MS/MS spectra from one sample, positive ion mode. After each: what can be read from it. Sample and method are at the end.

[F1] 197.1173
(91.0543 41) [C7H7+] (93.0700 109) [C7H9+] (95.0492 47) [C6H7O+] (105.0700 78) [C8H9+] (107.0857 377) [C8H11+] (109.1014 47) [C8H13+] (119.0857 45) [C9H11+] (121.0648 36) [C8H9O+] (123.0440 31) [C7H7O2+] (133.1013 372) [C10H13+] (135.1170 540) [C10H15+] (137.0600 32) [C8H9O2+] (137.0963 57) [C9H13O+] (141.0547 35) (151.1121 51) [C10H15O+] (161.0964 286) [C11H13O+] (179.1069 999) [C11H15O2+] (197.1174 809) [C11H17O3+ precursor]
Best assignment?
C11H16O3, seen as [M+H]+. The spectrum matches Loliolide, CC1(C)CC(O)CC2(C)OC(=O)C=C12 (MSI level 2). Retention 496 s.

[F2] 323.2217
(79.0545 143) [C6H7+] (81.0701 204) [C6H9+] (85.0649 68) [C5H9O+] (91.0543 311) [C7H7+] (93.0700 271) [C7H9+] (95.0856 160) [C7H11+] (99.0805 96) [C6H11O+] (105.0700 434) [C8H9+] (107.0856 215) [C8H11+] (109.1012 73) [C8H13+] (117.0699 125) [C9H9+] (119.0857 302) [C9H11+] (121.1013 472) [C9H13+] (129.0698 82) [C10H9+] (131.0857 332) [C10H11+] (133.1013 895) [C10H13+] (135.0807 59) [C9H11O+] (135.1169 330) [C10H15+] (143.0856 100) [C11H11+] (145.1014 303) [C11H13+] (147.1170 671) [C11H15+] (149.0963 107) [C10H13O+] (157.1014 168) [C12H13+] (159.1170 86) [C12H15+] (171.1170 316) [C13H15+] (175.1122 56) [C12H15O+] (185.1326 90) (187.1483 80) [C14H19+] (189.1639 135) [C14H21+] (203.1438 64) [C14H19O+] (203.1798 167) [C15H23+] (213.1641 999) [C16H21+] (231.1746 876) [C16H23O+] (249.1850 108) [C16H25O2+] (305.2102 212) [C19H29O3+] (323.2217 447) [C19H31O4+ precursor]
What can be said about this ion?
The ion is C19H31O4+. Estimated probability 1.00. Retention 503 s.

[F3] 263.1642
(81.0702 31) [C6H9+] (91.0544 32) [C7H7+] (93.0701 34) [C7H9+] (95.0493 27) [C6H7O+] (105.0699 55) [C8H9+] (107.0860 32) [C8H11+] (109.0648 44) [C7H9O+] (111.0440 29) [C6H7O2+] (119.0857 97) [C9H11+] (121.1013 47) [C9H13+] (123.0445 26) [C7H7O2+] (125.0210 68) (125.0598 36) [C7H9O2+] (133.1014 60) [C10H13+] (135.0804 50) [C9H11O+] (137.0231 29) [C7H5O3+] (137.0957 27) [C9H13O+] (143.0856 48) [C11H11+] (147.0805 98) [C10H11O+] (149.0965 27) [C10H13O+] (157.1012 47) [C12H13+] (159.1171 62) [C12H15+] (161.0957 126) [C11H13O+] (163.0755 39) [C10H11O2+] (171.1168 28) [C13H15+] (179.1069 27) [C11H15O2+] (185.1329 48) [C14H17+] (189.0913 78) [C12H13O2+] (189.1273 26) [C13H17O+] (203.1061 40) [C13H15O2+] (203.1434 75) [C14H19O+] (207.1016 73) [C12H15O3+] (221.1170 53) [C13H17O3+] (227.1430 27) [C16H19O+] (245.1535 114) [C16H21O2+] (263.1643 999) [C16H23O3+ precursor]
What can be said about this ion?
The ion is C16H23O3+. Estimated probability 1.00. Retention 493 s.

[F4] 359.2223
(81.0702 69) [C6H9+] (91.0544 59) [C7H7+] (93.0701 115) [C7H9+] (95.0493 114) [C6H7O+] (105.0701 222) [C8H9+] (107.0857 132) [C8H11+] (119.0857 112) [C9H11+] (121.0650 83) [C8H9O+] (121.1012 56) [C9H13+] (123.0806 171) [C8H11O+] (131.0857 67) [C10H11+] (133.0650 615) [C9H9O+] (133.1013 573) [C10H13+] (135.1169 143) [C10H15+] (143.0858 100) [C11H11+] (145.1014 219) [C11H13+] (147.0806 59) [C10H11O+] (151.0756 664) [C9H11O2+] (157.1014 67) [C12H13+] (161.0964 478) [C11H13O+] (163.1121 68) [C11H15O+] (179.1069 301) [C11H15O2+] (189.1276 303) [C13H17O+] (195.1171 85) [C15H15+] (197.1174 239) [C11H17O3+] (197.1332 52) [C15H17+] (199.1120 64) [C14H15O+] (207.1381 389) [C13H19O2+] (213.1279 51) [C15H17O+] (221.1331 65) (239.1432 50) [C17H19O+] (241.1227 73) [C16H17O2+] (267.1379 115) (285.1488 108) [C18H21O3+] (323.2006 122) [C22H27O2+] (341.2119 999) [C22H29O3+]
Annotation?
The ion is C22H31O4+. Estimated probability 1.00. Retention 502 s.

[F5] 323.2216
(79.0546 182) [C6H7+] (81.0701 251) [C6H9+] (91.0543 292) [C7H7+] (93.0699 251) [C7H9+] (95.0858 152) [C7H11+] (97.0648 143) [C6H9O+] (105.0700 687) [C8H9+] (107.0857 303) [C8H11+] (109.1016 151) [C8H13+] (117.0704 149) [C9H9+] (119.0855 425) [C9H11+] (121.1013 479) [C9H13+] (131.0858 368) [C10H11+] (133.1013 919) [C10H13+] (135.0804 113) [C9H11O+] (135.1169 350) [C10H15+] (143.0860 208) [C11H11+] (145.1014 370) [C11H13+] (147.1171 869) [C11H15+] (149.0964 201) [C10H13O+] (157.1015 279) [C12H13+] (159.1172 126) [C12H15+] (161.1330 118) [C12H17+] (171.0807 114) [C12H11O+] (171.1172 422) [C13H15+] (177.0912 123) [C11H13O2+] (185.1327 143) (189.1281 111) [C13H17O+] (189.1643 195) [C14H21+] (203.1803 253) [C15H23+] (213.1639 971) [C16H21+] (231.1747 999) [C16H23O+] (263.0888 161) (267.1387 284) (305.1844 157) (323.2241 206) [C19H31O4+ precursor]
What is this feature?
The ion is C19H31O4+. Estimated probability 1.00. Retention 519 s.

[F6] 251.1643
(105.0700 30) [C8H9+] (107.0857 10) (119.0856 18) [C9H11+] (121.1014 8) (123.0805 11) [C8H11O+] (131.0856 12) [C10H11+] (145.1013 48) [C11H13+] (147.1170 183) [C11H15+] (149.0962 14) [C10H13O+] (155.0857 11) (157.1015 88) [C12H13+] (159.1170 9) (163.1120 36) [C11H15O+] (173.0961 10) (173.1326 22) [C13H17+] (175.1120 270) [C12H15O+] (187.1483 57) [C14H19+] (189.1641 14) [C14H21+] (191.1068 9) (191.1432 20) [C13H19O+] (193.1225 13) [C12H17O2+] (197.1327 83) [C15H17+] (205.1590 204) [C14H21O+] (215.1435 121) [C15H19O+] (233.1539 103) [C15H21O2+] (251.1644 999) [C15H23O3+ precursor]
Best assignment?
C15H23O3+; most likely C15H22O3 as [M+H]+. No structure assigned. Estimated probability 0.93. Retention 500 s.

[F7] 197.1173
(91.0543 42) [C7H7+] (93.0700 104) [C7H9+] (95.0493 46) [C6H7O+] (105.0701 79) [C8H9+] (107.0856 352) [C8H11+] (109.1014 56) [C8H13+] (119.0856 53) [C9H11+] (121.0649 37) [C8H9O+] (133.1013 371) [C10H13+] (135.1170 564) [C10H15+] (137.0962 64) [C9H13O+] (141.0548 30) (151.1120 51) [C10H15O+] (161.0964 306) [C11H13O+] (179.1069 999) [C11H15O2+] (197.1174 807) [C11H17O3+ precursor]
Best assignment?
Level 2: Loliolide | C11H16O3 | [M+H]+ | CC1(C)CC(O)CC2(C)OC(=O)C=C12 Possibly an in-source product of F4. Retention 504 s.

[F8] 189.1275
(83.0858 45) [C6H11+] (91.0544 27) [C7H7+] (93.0701 17) [C7H9+] (95.0492 13) (105.0700 69) [C8H9+] (107.0857 22) [C8H11+] (111.0806 33) [C7H11O+] (117.0701 24) [C9H9+] (119.0857 146) [C9H11+] (128.0625 13) (129.0699 22) [C10H9+] (131.0858 67) [C10H11+] (133.0653 17) [C9H9O+] (133.1015 50) [C10H13+] (143.0860 60) [C11H11+] (145.1014 164) [C11H13+] (146.0488 18) (146.1092 22) (147.0807 153) [C10H11O+] (147.1171 380) [C11H15+] (156.0937 160) [C12H12+•] (157.0865 13) (159.0808 23) [C11H11O+] (159.1173 50) [C12H15+] (160.0883 20) (161.0962 78) [C11H13O+] (161.1327 55) [C12H17+] (171.1171 350) [C13H15+] (174.1042 96) [C12H14O+•] (189.1276 999) [C13H17O+ precursor]
Identity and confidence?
The ion is C13H17O+. Estimated probability 1.00. Retention 495 s.

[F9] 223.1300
(81.0702 122) [C6H9+] (83.0856 170) [C6H11+] (85.0284 118) [C4H5O2+] (93.0700 165) [C7H9+] (95.0492 98) [C6H7O+] (95.0856 134) [C7H11+] (97.0650 119) [C6H9O+] (99.0440 107) [C5H7O2+] (105.0700 117) [C8H9+] (107.0856 652) [C8H11+] (109.0648 94) [C7H9O+] (109.1012 104) [C8H13+] (111.0806 153) [C7H11O+] (119.0855 155) [C9H11+] (121.0648 99) [C8H9O+] (121.1012 302) [C9H13+] (125.0598 213) [C7H9O2+] (125.0962 633) [C8H13O+] (135.0807 95) [C9H11O+] (135.1170 200) [C10H15+] (139.0752 263) [C8H11O2+] (145.1013 277) [C11H13+] (147.0804 95) [C10H11O+] (147.1168 94) [C11H15+] (149.0235 303) (149.0962 137) [C10H13O+] (159.1167 143) [C12H15+] (163.1119 999) [C11H15O+] (165.0911 154) [C10H13O2+] (167.0705 483) [C9H11O3+] (177.1272 183) [C12H17O+] (181.1237 329) (191.1070 129) [C12H15O2+] (205.1230 290) [C13H17O2+] (205.1585 128) (223.1334 673) [C13H19O3+ precursor]
What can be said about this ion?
The ion is C13H19O3+. Estimated probability 0.92. Retention 487 s.

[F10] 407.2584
(81.0701 100) [C6H9+] (93.0701 145) [C7H9+] (95.0493 252) [C6H7O+] (95.0856 72) [C7H11+] (105.0700 193) [C8H9+] (107.0857 147) [C8H11+] (109.0649 69) [C7H9O+] (119.0856 171) [C9H11+] (121.0649 66) [C8H9O+] (121.1013 86) [C9H13+] (123.0806 81) [C8H11O+] (131.0856 108) [C10H11+] (133.1014 85) [C10H13+] (135.0806 78) [C9H11O+] (143.0858 150) [C11H11+] (145.1013 265) [C11H13+] (147.0807 104) [C10H11O+] (149.0965 75) [C10H13O+] (151.0758 140) [C9H11O2+] (157.1015 144) [C12H13+] (159.1171 142) [C12H15+] (161.0964 83) [C11H13O+] (165.0912 145) [C10H13O2+] (169.1013 90) [C13H13+] (171.1171 151) [C13H15+] (181.1012 82) [C14H13+] (187.1121 71) [C13H15O+] (189.1274 80) [C13H17O+] (195.1172 76) [C15H15+] (197.1327 65) [C15H17+] (199.1119 128) [C14H15O+] (203.1432 103) [C14H19O+] (209.1329 87) [C16H17+] (221.1543 96) [C14H21O2+] (286.1927 82) [C19H26O2+•] (407.2586 999) [C27H35O3+ precursor]
What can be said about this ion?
Tentative composition C27H35O3+. Estimated probability 0.84. Retention 504 s.

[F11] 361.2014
(99.0442 75) [C5H7O2+] (127.0391 999) [C6H7O3+] (149.0600 52) [C9H9O2+] (159.1171 74) [C12H15+] (203.1068 37) (227.1071 31) (255.1017 54) (269.1536 158) [C18H21O2+] (273.1122 121) [C16H17O4+] (311.1638 65) [C20H23O3+] (329.1748 223) [C20H25O4+] (361.2010 662) [C21H29O5+ precursor]
What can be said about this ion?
The ion is C21H29O5+. Estimated probability 0.98. Retention 510 s.

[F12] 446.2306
(79.0545 178) [C6H7+] (81.0701 114) [C6H9+] (91.0543 300) [C7H7+] (93.0700 188) [C7H9+] (95.0856 81) [C7H11+] (105.0700 175) [C8H9+] (107.0856 84) [C8H11+] (117.0700 35) (119.0857 68) [C9H11+] (121.1013 92) [C9H13+] (131.0857 76) [C10H11+] (133.1013 165) [C10H13+] (135.1170 38) (145.1014 39) (147.1170 44) [C11H15+] (171.1170 53) [C13H15+] (213.1640 42) [C16H21+] (305.2109 999) [C19H29O3+]
Which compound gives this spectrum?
Fragments are those of a lysophosphatidylethanolamine. Mass fits LPE 16:4, C21H36NO7P, as [M+H]+. Retention 510 s.

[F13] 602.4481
(99.0807 32) (101.0599 117) [C5H9O2+] (103.0754 999) [C5H11O2+] (115.0752 104) [C6H11O2+] (117.0545 63) [C5H9O3+] (117.0911 396) [C6H13O2+] (131.0704 184) [C6H11O3+] (145.0863 47) [C7H13O3+] (161.1174 430) [C8H17O3+] (175.1333 130) [C9H19O3+] (184.0734 52) (219.1595 127) [C11H23O4+] (233.1753 51) [C12H25O4+] (303.1042 115) (371.9829 58) (447.3474 118) (448.3513 32)
What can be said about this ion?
C29H64NO11+; most likely C29H60O11 as [M+NH4]+. No structure assigned. Estimated probability 0.97. Retention 511 s.

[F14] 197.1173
(91.0544 41) [C7H7+] (93.0700 108) [C7H9+] (95.0492 46) [C6H7O+] (105.0700 97) [C8H9+] (107.0856 376) [C8H11+] (109.0649 35) [C7H9O+] (109.1013 48) [C8H13+] (119.0857 58) [C9H11+] (121.0650 50) [C8H9O+] (123.0806 56) [C8H11O+] (133.1013 367) [C10H13+] (135.1169 587) [C10H15+] (137.0963 57) [C9H13O+] (151.1119 54) [C10H15O+] (161.0963 326) [C11H13O+] (179.1069 999) [C11H15O2+] (197.1173 815) [C11H17O3+ precursor]
What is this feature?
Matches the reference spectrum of Loliolide. Formula C11H16O3, ion [M+H]+, structure CC1(C)CC(O)CC2(C)OC(=O)C=C12. (Organoheterocyclic compounds > Benzofurans). Retention 518 s.

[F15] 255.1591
(95.0857 44) [C7H11+] (109.1013 156) [C8H13+] (125.0962 36) (135.0805 35) (137.0963 58) [C9H13O+] (139.0755 114) [C8H11O2+] (149.1327 104) [C11H17+] (151.1483 101) [C11H19+] (167.1433 78) [C11H19O+] (191.1433 37) (193.1589 36) (195.1382 999) [C12H19O2+] (255.1593 94) [C14H23O4+ precursor]
Which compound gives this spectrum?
The ion is C14H23O4+. Estimated probability 0.99. Retention 507 s.

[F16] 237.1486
(81.0701 53) [C6H9+] (83.0493 239) [C5H7O+] (83.0857 278) [C6H11+] (93.0700 95) [C7H9+] (95.0856 138) [C7H11+] (97.0649 61) [C6H9O+] (105.0700 62) [C8H9+] (107.0857 233) [C8H11+] (109.0649 81) [C7H9O+] (109.1013 204) [C8H13+] (111.0442 243) [C6H7O2+] (111.0805 72) [C7H11O+] (113.0962 88) [C7H13O+] (119.0857 80) [C9H11+] (121.0648 62) [C8H9O+] (121.1013 194) [C9H13+] (125.0598 62) [C7H9O2+] (125.0962 105) [C8H13O+] (127.0754 85) [C7H11O2+] (133.1014 150) [C10H13+] (135.0806 97) [C9H11O+] (135.1169 51) [C10H15+] (136.0884 64) (137.0963 189) [C9H13O+] (139.0755 114) [C8H11O2+] (149.1327 324) [C11H17+] (153.0912 141) [C9H13O2+] (159.1171 246) [C12H15+] (161.0963 230) [C11H13O+] (167.1432 64) [C11H19O+] (173.1327 84) [C13H17+] (177.1276 329) [C12H17O+] (179.1069 687) [C11H15O2+] (195.1382 674) [C12H19O2+] (219.1383 123) [C14H19O2+] (237.1488 999) [C14H21O3+ precursor]
What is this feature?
C14H21O3+; most likely C14H20O3 as [M+H]+. No structure assigned. Estimated probability 0.78. Retention 496 s.

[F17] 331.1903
(79.0545 64) [C6H7+] (83.0858 247) [C6H11+] (91.0543 62) [C7H7+] (93.0701 45) [C7H9+] (95.0493 95) [C6H7O+] (105.0700 60) [C8H9+] (107.0856 446) [C8H11+] (109.0649 62) [C7H9O+] (111.0805 59) [C7H11O+] (117.0701 69) [C9H9+] (119.0857 52) [C9H11+] (121.0649 89) [C8H9O+] (125.0963 159) [C8H13O+] (131.0857 87) [C10H11+] (133.1012 48) [C10H13+] (135.0806 774) [C9H11O+] (143.0857 50) [C11H11+] (149.0963 103) [C10H13O+] (153.0912 627) [C9H13O2+] (159.0808 183) [C11H11O+] (161.0964 129) [C11H13O+] (163.0756 461) [C10H11O2+] (177.0912 126) [C11H13O2+] (187.0757 49) [C12H11O2+] (190.0625 51) (195.1018 348) [C11H15O3+] (201.1276 62) [C14H17O+] (205.0862 72) [C12H13O3+] (229.1226 65) [C15H17O2+] (243.1744 47) [C17H23O+] (248.1409 57) (271.1693 64) [C18H23O2+] (289.1796 169) [C18H25O3+] (295.1500 46) (313.1792 66) [C20H25O3+] (331.1904 999) [C20H27O4+ precursor]
Best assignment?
The ion is C20H27O4+. Estimated probability 1.00. Retention 501 s.

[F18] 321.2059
(79.0544 316) [C6H7+] (81.0701 384) [C6H9+] (91.0543 372) [C7H7+] (93.0700 443) [C7H9+] (95.0492 177) [C6H7O+] (95.0853 170) [C7H11+] (105.0701 422) [C8H9+] (107.0856 380) [C8H11+] (109.0652 170) [C7H9O+] (109.1016 157) [C8H13+] (117.0701 291) [C9H9+] (119.0857 381) [C9H11+] (121.1014 369) [C9H13+] (129.0699 219) [C10H9+] (131.0856 641) [C10H11+] (133.1015 353) [C10H13+] (143.0856 225) [C11H11+] (145.1013 951) [C11H13+] (149.0964 501) [C10H13O+] (155.0858 186) [C12H11+] (157.1013 199) [C12H13+] (159.1165 223) [C12H15+] (169.1012 407) [C13H13+] (183.1166 233) (185.1327 220) [C14H17+] (187.1487 488) [C14H19+] (191.1067 161) [C12H15O2+] (201.1645 303) [C15H21+] (211.1485 642) [C16H19+] (215.1429 184) [C15H19O+] (229.1590 751) [C16H21O+] (261.1487 173) [C16H21O3+] (279.1596 169) [C16H23O4+] (303.1578 245) (303.1955 244) [C19H27O3+] (321.2055 999) [C19H29O4+ precursor]
Identity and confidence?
The ion is C19H29O4+. Estimated probability 1.00. Retention 491 s.

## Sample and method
Source: Pseudo-nitzschia hasleana
Acquired on: Q-Exactive
This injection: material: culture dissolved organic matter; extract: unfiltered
Dataset: Pseudonitzschia Metabolomes
Keywords: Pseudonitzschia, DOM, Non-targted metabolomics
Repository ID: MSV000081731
